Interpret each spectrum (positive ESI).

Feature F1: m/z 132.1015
[86.0963, 999](C5H12N+ (loss of CH2O2)) [132.1019, 381](C6H14NO2+ (precursor)) [113.0919, 73]
[114.0902, 70](C6H12NO+ (loss of H2O)) [90.9524, 54] [113.9671, 46]
[122.0156, 37] [87.8740, 31]
Identity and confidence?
Ion C6H14NO2+, likely [M+H]+ of C6H13NO2; structure open. Estimated probability 0.98. RT = 0.6 min.
Chance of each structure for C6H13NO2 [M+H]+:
Leucine, CC(C)CC(N)C(=O)O 0.16
Isoleucine, CCC(C)C(N)C(=O)O 0.04
none of these 0.80

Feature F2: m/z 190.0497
[144.0438, 999](C9H6NO+ (loss of CH2O2)) [131.9761, 133] [172.1084, 130]
[151.0744, 106] [166.9635, 96] [190.0481, 92](C10H8NO3+ (precursor))
[169.0843, 89] [173.1181, 79] [145.0469, 65]
Best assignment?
Ion C10H8NO3+, likely [M+H]+ of C10H7NO3; structure open. Estimated probability 0.99. RT = 1.7 min.
Chance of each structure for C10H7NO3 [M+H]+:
Kynurenic acid, O=C(O)c1cc(=O)c2ccccc2[nH]1 0.30
8-hydroxy-2-quinolinecarboxylic acid, O=C(O)c1ccc2cccc(O)c2n1 0.04
3-Indoleglyoxylic acid, O=C(O)C(=O)c1c[nH]c2ccccc12 0.03
none of these 0.63

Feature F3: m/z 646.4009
[215.1273, 999](C11H19O4+) [646.4009, 331](C29H60NO14+ (precursor)) [611.3661, 287]
[303.1793, 177](C15H27O6+) [89.0598, 141](C4H9O2+) [347.2063, 137](C17H31O7+)
[629.3726, 131](C29H57O14+ (loss of NH3)) [133.0854, 130](C6H13O3+) [259.1537, 128](C13H23O5+)
[216.1309, 83]
What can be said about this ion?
Ion C29H60NO14+, likely [M+NH4]+ of C29H56O14; structure open. Estimated probability 0.96. RT = 2.8 min.
Chance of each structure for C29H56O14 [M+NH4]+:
O=C(O)CCCCCCCC(=O)OCCOCCOCCOCCOCCOCCOCCOCCOCCOCCO (in silico) 0.18
none of these 0.82

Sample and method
Organism or sample type: Homo sapiens
Mass spectrometer: maXis
Method: RP C18 LC-MS/MS positive, maXis qTOF
Material: feces (swab extract)
Extract: 90% ethanol
Title: AMG 500 antibiotics 09222016
Accession: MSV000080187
